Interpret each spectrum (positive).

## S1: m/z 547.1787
547.1783 1000 [C25H32NaO12+ (precursor)], 352.1124 206 [C15H21NaO8+•], 189.0511 113,
385.1245 101 [C19H22NaO7+], 517.1686 84 [C24H30NaO11+ loss of CH2O], 334.1409 66 [C18H22O6+•],
185.0416 59 [C6H10NaO5+], 422.0858 52 [C19H18O11+•], 529.1629 38,
190.0601 36 [C9H11NaO3+•], 334.2000 31, 415.7093 28,
454.7517 28, 277.1416 25 [C14H22NaO4+]
Assignment: Ion C25H32NaO12+, likely [M+Na]+ of C25H32O12; structure open. RT 258 s.
Possible structures for C25H32O12 [M+Na]+ (probability): COc1cc(C(=O)C(CO)Oc2ccc(CCCO)cc2OC2OC(CO)C(O)C(O)C2O)ccc1O (in silico) (0.17) | not listed (0.83)

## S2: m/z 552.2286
97.0288 1000 [C5H5O2+], 249.0393 552 [C12H9O6+], 285.0604 529 [C12H13O8+],
153.0185 344 [C7H5O4+], 183.0286 310 [C8H7O5+], 267.0500 272 [C12H11O7+],
334.1467 122, 221.0448 95 [C11H9O5+], 334.1848 86 [C15H28NO7+],
153.0294 60, 193.0497 53 [C10H9O4+], 315.0730 47 [C13H15O9+],
82.9184 46, 545.9296 41, 145.0482 38,
91.0893 35, 67.0357 34
Assignment: Ion C23H38NO14+, likely [M+NH4]+ of C23H34O14; structure open. RT 271 s.

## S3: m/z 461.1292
85.0289 1000 [C4H5O2+], 153.0183 762 [C7H5O4+], 71.0498 661 [C4H7O+],
129.0547 420 [C6H9O3+], 315.0711 190 [C13H15O9+], 127.0391 78 [C6H7O3+],
334.1310 75, 75.0446 62 [C3H7O2+], 83.0499 53 [C5H7O+],
334.1679 51, 57.0343 48 [C3H5O+], 147.0652 46 [C6H11O4+],
291.0502 36, 408.1381 33, 103.0398 32,
397.0774 30, 381.9020 28, 287.1250 27,
103.9422 24, 55.0413 23
Assignment: Ion formula C19H25O13+; adduct and structure open. RT 271 s.
Possible structures for C19H26O14 [M+H-H2O]+ (probability): CC1OC(OCC2OC(OC(=O)c3cc(O)c(O)c(O)c3)C(O)C(O)C2O)C(O)C(O)C1O (0.16) | not listed (0.84)

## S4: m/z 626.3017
145.0496 1000 [C6H9O4+], 93.0703 812 [C7H9+], 135.1169 795 [C10H15+],
133.0496 638 [C5H9O4+], 127.0390 493 [C6H7O3+], 163.0602 489 [C6H11O5+],
295.1020 445 [C11H19O9+], 97.0288 396 [C5H5O2+], 115.0391 258 [C5H7O3+],
325.1109 216 [C22H15NO2+•], 259.0812 194 [C11H15O7+], 334.1336 155 [C10H24NO11+],
297.1696 129 [C16H25O5+], 267.1594 104 [C15H23O4+], 241.0708 99 [C11H13O6+],
107.0859 83 [C8H11+], 223.0599 78 [C11H11O5+], 277.0906 75 [C11H17O8+],
579.6556 62, 550.0203 57, 91.0542 57 [C7H7+],
396.7647 49, 312.2137 47, 109.1013 47 [C8H13+],
100.8931 43
Assignment: Ion formula C27H48NO15+; adduct and structure open. Likely class: Prenol lipids. RT 291 s.

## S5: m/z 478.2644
85.0289 1000 [C4H5O2+], 129.0547 802 [C6H9O3+], 71.0498 483 [C4H7O+],
93.0703 439, 147.0651 359 [C6H11O4+], 135.1169 299 [C10H15+],
164.0918 136 [C6H14NO4+], 107.0859 73, 145.0497 65 [C6H9O4+],
111.0444 64 [C6H7O2+], 83.0495 59 [C5H7O+], 127.0393 59 [C6H7O3+],
79.0549 55, 57.0343 49 [C3H5O+], 273.0976 48 [C12H17O7+],
255.0866 45 [C12H15O6+], 75.0447 44 [C3H7O2+], 309.1165 40,
97.0288 34 [C5H5O2+], 146.0812 27 [C6H12NO3+], 263.1645 27,
87.0446 24 [C4H7O2+], 103.0394 23 [C4H7O3+], 219.1385 23,
281.1750 20
Assignment: Level 3: related to the [M+NH4]+ ion of 2-Phenylethyl D-rutinoside, CC1OC(OCC2OC(OCCc3ccccc3)C(O)C(O)C2O)C(O)C(O)C1O, with +C2H6 (+30.0470 Da). Formula C22H36O10, [M+NH4]+. Treat the relationship as a lead only. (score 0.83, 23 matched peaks). RT 315 s.

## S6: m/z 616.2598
285.0605 1000 [C12H13O8+], 153.0182 431 [C7H5O4+], 97.0288 116 [C5H5O2+],
171.0285 88 [C7H7O5+], 115.0393 71 [C5H7O3+], 135.1172 60 [C10H15+],
93.0702 46 [C7H9+], 287.1292 30, 69.0342 30,
573.8641 25, 386.3091 24, 275.7091 24,
261.8498 23, 337.8817 21, 208.2350 21
Assignment: Ion C28H42NO14+, likely [M+NH4]+ of C28H38O14; structure open. RT 328 s.

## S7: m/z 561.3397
561.3403 1000 [C30H50NaO8+ (precursor)], 543.3286 143 [C30H48NaO7+ loss of H2O], 525.3183 102,
499.3388 48 [C29H48NaO5+ loss of CH2O3], 481.3293 39 [C29H46NaO4+ loss of CH4O4], 507.3076 31,
279.1560 27 [C14H24NaO4+], 463.3167 21, 312.8847 9,
64.9149 8, 93.8610 8, 96.1159 8,
97.9018 8
Assignment: Ion C30H50NaO8+, likely [M+Na]+ of C30H50O8; structure open. RT 333 s.

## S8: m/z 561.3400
561.3399 1000 [C30H50NaO8+ (precursor)], 543.3304 306 [C30H48NaO7+ loss of H2O], 525.3178 121,
499.3404 68 [C29H48NaO5+ loss of CH2O3], 481.3294 44 [C29H46NaO4+ loss of CH4O4], 507.3055 28,
347.2191 19 [C19H32NaO4+], 91.9966 15, 150.1244 14,
153.0067 12, 145.9772 12, 66.0347 12
Assignment: Ion C30H50NaO8+, likely [M+Na]+ of C30H50O8; structure open. RT 377 s.

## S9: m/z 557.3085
557.3079 1000 [C30H46NaO8+ (precursor)], 539.2981 105 [C30H44NaO7+ loss of H2O], 495.3067 32 [C29H44NaO5+ loss of CH2O3],
480.0873 22, 89.0601 15, 133.0860 12,
134.0891 12, 418.8283 9, 500.3883 9,
217.9809 9, 474.4323 8, 227.9679 8
Assignment: Ion C30H46NaO8+, likely [M+Na]+ of C30H46O8; structure open. RT 447 s.

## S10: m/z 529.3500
511.3393 1000 [C30H48NaO5+ loss of H2O], 529.3491 769 [C30H50NaO6+ (precursor)], 493.3286 450,
449.3383 145 [C29H46NaO2+ loss of CH4O4], 467.3501 75 [C29H48NaO3+ loss of CH2O3]
Assignment: Ion C30H50NaO6+, likely [M+Na]+ of C30H50O6; structure open. RT 453 s.

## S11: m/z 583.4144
121.1013 1000 [C9H13+], 175.1481 591 [C13H19+], 119.0857 549 [C9H11+],
93.0703 477 [C7H9+], 133.1013 456 [C10H13+], 109.1014 416 [C8H13+],
95.0859 331 [C7H11+], 145.1012 325 [C11H13+], 107.0857 302 [C8H11+],
135.1169 294 [C10H15+], 105.0702 245 [C8H9+], 69.0706 237 [C5H9+],
157.1009 225 [C12H13+], 81.0704 219 [C6H9+], 173.1327 213 [C13H17+],
159.1168 196 [C12H15+], 583.4117 175 [C40H55O3+ (precursor)], 147.1170 155 [C11H15+],
223.1481 145 [C17H19+], 131.0856 144 [C10H11+], 197.1324 142 [C15H17+],
233.1537 139, 171.1167 136 [C13H15+], 185.1327 135 [C14H17+],
187.1481 132 [C14H19+], 209.1323 126 [C16H17+], 195.1171 124 [C15H15+],
95.0497 119 [C6H7O+]
Assignment: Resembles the [M+H]+ spectrum of Astaxanthin (CC(C=CC=C(C)C=CC1C(C)C(=O)C(=O)CC1(C)C)=CC=CC=C(C)C=CC=C(C)C=CC1C(C)C(=O)C(=O)CC1(C)C, m/z 597.3938); the precursor differs by +H2 -O. Ion C40H55O3+, neutral C40H54O3. The link is tentative. RT 463 s.

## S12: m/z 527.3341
527.3342 1000 [C30H48NaO6+ (precursor)], 509.3236 196 [C30H46NaO5+ loss of H2O], 465.3340 163 [C29H46NaO3+ loss of CH2O3],
89.0602 89, 133.0860 84, 71.0862 35 [C5H11+],
57.0707 31 [C4H9+], 510.4078 29, 177.1123 27,
85.1017 26 [C6H13+], 134.0896 23, 424.9499 18,
328.2037 15, 90.0635 13, 327.2017 11,
178.1153 11, 491.3130 10, 99.1170 10 [C7H15+],
72.0895 8, 58.0739 7, 465.2674 6,
111.1174 6, 221.1378 5
Assignment: Ion C30H48NaO6+, likely [M+Na]+ of C30H48O6; structure open. RT 472 s.

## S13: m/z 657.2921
625.2658 1000 [C35H37N4O7+ loss of CH4O], 613.3014 838 [C35H41N4O6+ loss of CO2], 597.2719 715 [C34H37N4O6+ loss of C2H4O2],
537.2503 681, 581.2758 418 [C34H37N4O5+ loss of C2H4O3], 553.2834 297 [C33H37N4O4+],
538.2579 274, 510.2652 204 [C33H36NO4+], 511.2745 171,
494.2671 162, 598.2734 158, 521.2548 139,
555.2587 114, 570.2842 98, 565.2435 95 [C33H33N4O5+ loss of C3H8O3],
493.2598 91, 657.2933 89 [C36H41N4O8+ (precursor)], 526.2901 86,
496.2483 82 [C32H34NO4+], 495.2359 75, 583.2514 71,
479.2436 69, 508.2486 66 [C33H34NO4+], 525.2874 66,
509.2507 51, 109.1017 49 [C8H13+], 536.2584 45,
60.0452 43 [C2H6NO+]
Assignment: Ion C36H41N4O8+, likely [M+H]+ of C36H40N4O8; structure open. Likely class: Tetrapyrroles and derivatives. RT 483 s.

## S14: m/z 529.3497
529.3488 1000 [C30H50NaO6+ (precursor)], 511.3392 292 [C30H48NaO5+ loss of H2O], 467.3492 199 [C29H48NaO3+ loss of CH2O3],
263.1621 33 [C14H24NaO3+], 399.2872 32 [C24H40NaO3+], 331.2229 20,
95.0859 17 [C7H11+], 149.1321 16 [C11H17+], 81.0702 16 [C6H9+],
67.0549 15 [C5H7+], 93.0701 14 [C7H9+], 135.1167 13 [C10H15+],
493.3220 12, 467.2879 11, 455.3683 11,
413.3011 11, 107.0854 10, 121.1013 10,
363.3232 9, 437.3531 8, 71.0861 8,
109.1014 8, 97.1013 8, 345.2383 7,
399.3409 7, 119.0843 7, 284.2664 7,
290.1857 6
Assignment: Ion C30H50NaO6+, likely [M+Na]+ of C30H50O6; structure open. RT 485 s.

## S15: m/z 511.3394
511.3390 1000 [C30H48NaO5+ (precursor)], 493.3287 295 [C30H46NaO4+ loss of H2O], 470.3313 257,
449.3387 168 [C29H46NaO2+ loss of CH2O3], 330.1754 36, 469.3272 22 [C28H46NaO4+ loss of C2H2O],
329.1717 16 [C18H26NaO4+], 189.0154 9, 237.9587 6
Assignment: Ion C30H48NaO5+, likely [M+Na]+ of C30H48O5; structure open. RT 492 s.

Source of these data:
Sample origin: Rhus copallinum
Acquired on: Orbitrap Fusion
Material: stem
Setting: botanical garden, adult live plants
Study: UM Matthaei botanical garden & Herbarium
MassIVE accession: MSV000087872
